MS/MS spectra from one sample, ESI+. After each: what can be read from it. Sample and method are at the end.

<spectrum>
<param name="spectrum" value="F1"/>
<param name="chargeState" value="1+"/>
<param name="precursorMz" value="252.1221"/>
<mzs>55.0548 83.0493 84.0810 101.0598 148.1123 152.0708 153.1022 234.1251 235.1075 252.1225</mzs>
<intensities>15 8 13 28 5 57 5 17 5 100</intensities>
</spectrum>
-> Ion formula C13H18NO4+; adduct and structure open. Confidence 0.96. RT = 0.6 min.
Assigned peaks: 55.0548: C4H7+; 83.0493: C5H7O+; 84.0810: C5H10N+; 101.0598: C5H9O2+; 148.1123: C10H14N+; 152.0708: C8H10NO2+; 252.1225: C13H18NO4+ (precursor)

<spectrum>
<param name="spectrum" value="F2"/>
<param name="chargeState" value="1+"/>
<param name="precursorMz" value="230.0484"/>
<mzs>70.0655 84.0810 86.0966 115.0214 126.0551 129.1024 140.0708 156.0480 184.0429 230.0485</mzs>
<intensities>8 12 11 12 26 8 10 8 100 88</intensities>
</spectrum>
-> Ion formula C9H12NO4S+; adduct and structure open. Likely class: Carboxylic acids and derivatives. Confidence 0.99. RT = 0.7 min.
Assigned peaks: 70.0655: C4H8N+; 84.0810: C5H10N+; 115.0214: C5H7OS+; 126.0551: C6H8NO2+; 140.0708: C7H10NO2+ loss of C2H2O2S; 156.0480: C7H10NOS+ loss of C2H2O3; 184.0429: C8H10NO2S+ loss of CH2O2; 230.0485: C9H12NO4S+ (precursor)

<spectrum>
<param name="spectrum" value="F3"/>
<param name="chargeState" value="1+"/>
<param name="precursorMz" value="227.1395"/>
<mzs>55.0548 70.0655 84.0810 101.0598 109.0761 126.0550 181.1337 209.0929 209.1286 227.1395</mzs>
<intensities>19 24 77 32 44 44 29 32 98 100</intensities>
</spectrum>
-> Ion formula C11H19N2O3+; adduct and structure open. Confidence 0.94. RT = 0.7 min.
Assigned peaks: 55.0548: C4H7+; 70.0655: C4H8N+; 84.0810: C5H10N+; 101.0598: C5H9O2+; 109.0761: C6H9N2+; 126.0550: C6H8NO2+; 181.1337: C10H17N2O+ loss of CH2O2; 209.1286: C11H17N2O2+ loss of H2O; 227.1395: C11H19N2O3+ (precursor)

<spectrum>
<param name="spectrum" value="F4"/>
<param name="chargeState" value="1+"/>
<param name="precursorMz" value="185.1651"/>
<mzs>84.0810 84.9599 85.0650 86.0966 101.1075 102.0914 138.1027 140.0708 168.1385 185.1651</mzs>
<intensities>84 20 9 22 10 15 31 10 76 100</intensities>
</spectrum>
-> Ion formula C10H21N2O+; adduct and structure open. Confidence 0.98. RT = 0.7 min.
Assigned peaks: 84.0810: C5H10N+; 85.0650: C5H9O+; 86.0966: C5H12N+ loss of C5H9NO; 101.1075: C5H13N2+ loss of C5H8O; 102.0914: C5H12NO+ loss of C5H9N; 168.1385: C10H18NO+ loss of NH3; 185.1651: C10H21N2O+ (precursor)

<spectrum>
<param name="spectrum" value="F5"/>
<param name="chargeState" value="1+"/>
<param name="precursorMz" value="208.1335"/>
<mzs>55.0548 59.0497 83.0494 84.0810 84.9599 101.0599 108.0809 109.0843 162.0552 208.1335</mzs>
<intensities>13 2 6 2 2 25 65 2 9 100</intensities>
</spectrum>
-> Ion formula C12H18NO2+; adduct and structure open. Confidence 1.00. RT = 0.7 min.
Assigned peaks: 55.0548: C4H7+; 83.0494: C5H7O+; 101.0599: C5H9O2+; 108.0809: C7H10N+; 208.1335: C12H18NO2+ (precursor)

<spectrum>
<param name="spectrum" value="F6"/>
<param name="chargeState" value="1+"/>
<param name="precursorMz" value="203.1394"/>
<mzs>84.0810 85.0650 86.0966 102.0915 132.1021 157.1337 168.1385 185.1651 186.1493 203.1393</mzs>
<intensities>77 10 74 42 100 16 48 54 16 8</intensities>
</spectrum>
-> Ion C9H19N2O3+, likely [M+H]+ of C9H18N2O3; structure open. Likely class: Carboxylic acids and derivatives. Confidence 0.98. RT = 0.7 min.
Assigned peaks: 84.0810: C5H10N+; 85.0650: C5H9O+; 86.0966: C5H12N+; 102.0915: C5H12NO+; 132.1021: C6H14NO2+ loss of C3H5NO; 157.1337: C8H17N2O+ loss of CH2O2; 203.1393: C9H19N2O3+ (precursor)

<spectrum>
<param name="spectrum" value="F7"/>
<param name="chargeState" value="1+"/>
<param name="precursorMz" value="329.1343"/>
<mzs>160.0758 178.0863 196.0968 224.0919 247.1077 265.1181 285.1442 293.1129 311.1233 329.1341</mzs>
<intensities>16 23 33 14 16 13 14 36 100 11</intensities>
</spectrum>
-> Ion C14H21N2O7+, likely [M+H]+ of C14H20N2O7; structure open. Confidence 0.96. RT = 0.8 min.
Assigned peaks: 160.0758: C10H10NO+; 178.0863: C10H12NO2+; 196.0968: C10H14NO3+; 224.0919: C11H14NO4+; 247.1077: C13H15N2O3+ loss of CH6O4; 265.1181: C13H17N2O4+ loss of CH2O2 + H2O; 285.1442: C13H21N2O5+ loss of CO2; 293.1129: C14H17N2O5+ loss of 2 H2O; 311.1233: C14H19N2O6+ loss of H2O; 329.1341: C14H21N2O7+ (precursor)

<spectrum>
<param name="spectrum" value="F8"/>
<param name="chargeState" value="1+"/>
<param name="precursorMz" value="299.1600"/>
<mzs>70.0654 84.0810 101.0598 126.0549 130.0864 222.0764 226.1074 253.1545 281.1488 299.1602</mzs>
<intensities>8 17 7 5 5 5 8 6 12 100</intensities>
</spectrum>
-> Ion C14H23N2O5+, likely [M+H]+ of C14H22N2O5; structure open. Confidence 0.77. RT = 0.8 min.
Assigned peaks: 70.0654: C4H8N+; 84.0810: C5H10N+; 101.0598: C5H9O2+; 126.0549: C6H8NO2+; 130.0864: C6H12NO2+; 222.0764: C11H12NO4+ loss of C3H11NO; 226.1074: C11H16NO4+ loss of C3H7NO; 253.1545: C13H21N2O3+ loss of CH2O2; 281.1488: C14H21N2O4+ loss of H2O; 299.1602: C14H23N2O5+ (precursor)

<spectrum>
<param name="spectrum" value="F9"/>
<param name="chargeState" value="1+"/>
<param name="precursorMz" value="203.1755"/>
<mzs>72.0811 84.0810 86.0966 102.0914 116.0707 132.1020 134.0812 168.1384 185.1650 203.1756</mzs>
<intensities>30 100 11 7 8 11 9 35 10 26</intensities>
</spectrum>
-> Ion formula C10H23N2O2+; adduct and structure open. Confidence 0.99. RT = 0.9 min.
Assigned peaks: 72.0811: C4H10N+; 84.0810: C5H10N+; 86.0966: C5H12N+; 102.0914: C5H12NO+; 116.0707: C5H10NO2+ loss of C5H13N; 132.1020: C6H14NO2+ loss of C4H9N; 168.1384: C10H18NO+ loss of H2O + NH3; 185.1650: C10H21N2O+ loss of H2O; 203.1756: C10H23N2O2+ (precursor)

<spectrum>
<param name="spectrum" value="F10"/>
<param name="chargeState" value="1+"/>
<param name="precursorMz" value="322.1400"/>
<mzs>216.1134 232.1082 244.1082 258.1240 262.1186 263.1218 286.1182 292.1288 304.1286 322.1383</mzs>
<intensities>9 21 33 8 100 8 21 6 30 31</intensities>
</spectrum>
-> Ion C15H20N3O5+, likely [M+H]+ of C15H19N3O5; structure open. Confidence 0.93. RT = 0.9 min.
Assigned peaks: 216.1134: C12H14N3O+; 232.1082: C12H14N3O2+ loss of C3H6O3; 244.1082: C13H14N3O2+ loss of C2H6O3; 258.1240: C14H16N3O2+ loss of CH2O2 + H2O; 262.1186: C13H16N3O3+ loss of C2H4O2; 286.1182: C15H16N3O3+ loss of 2 H2O; 292.1288: C14H18N3O4+ loss of CH2O; 304.1286: C15H18N3O4+ loss of H2O; 322.1383: C15H20N3O5+ (precursor)

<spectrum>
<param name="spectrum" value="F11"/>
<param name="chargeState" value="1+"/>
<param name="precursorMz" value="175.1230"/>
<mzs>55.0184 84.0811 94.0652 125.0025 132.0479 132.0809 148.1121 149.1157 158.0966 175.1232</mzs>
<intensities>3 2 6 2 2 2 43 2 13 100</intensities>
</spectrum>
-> Ion formula C11H15N2+; adduct and structure open. May be an in-source fragment. Confidence 0.97. RT = 1.0 min.
Assigned peaks: 94.0652: C6H8N+ loss of C5H7N; 148.1121: C10H14N+ loss of HCN; 158.0966: C11H12N+ loss of NH3; 175.1232: C11H15N2+ (precursor)

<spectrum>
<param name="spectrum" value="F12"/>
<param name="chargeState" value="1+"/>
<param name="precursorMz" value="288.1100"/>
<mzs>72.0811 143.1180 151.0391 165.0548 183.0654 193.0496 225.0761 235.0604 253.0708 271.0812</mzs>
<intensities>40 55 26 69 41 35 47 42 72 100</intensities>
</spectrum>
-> Ion formula C12H18NO7+; adduct and structure open. Confidence 0.99. RT = 1.1 min.
Assigned peaks: 151.0391: C8H7O3+; 165.0548: C9H9O3+; 183.0654: C9H11O4+; 193.0496: C10H9O4+ loss of C2H9NO3; 225.0761: C11H13O5+ loss of CH5NO2; 235.0604: C12H11O5+ loss of 2 H2O + NH3; 253.0708: C12H13O6+ loss of H2O + NH3; 271.0812: C12H15O7+ loss of NH3

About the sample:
MS platform: Q Exactive
Method: C18 positive ESI, Q Exactive
Run type: blank
Title: Amerindians UrbanizationGradient
Keywords: feces, urine, skin, urban
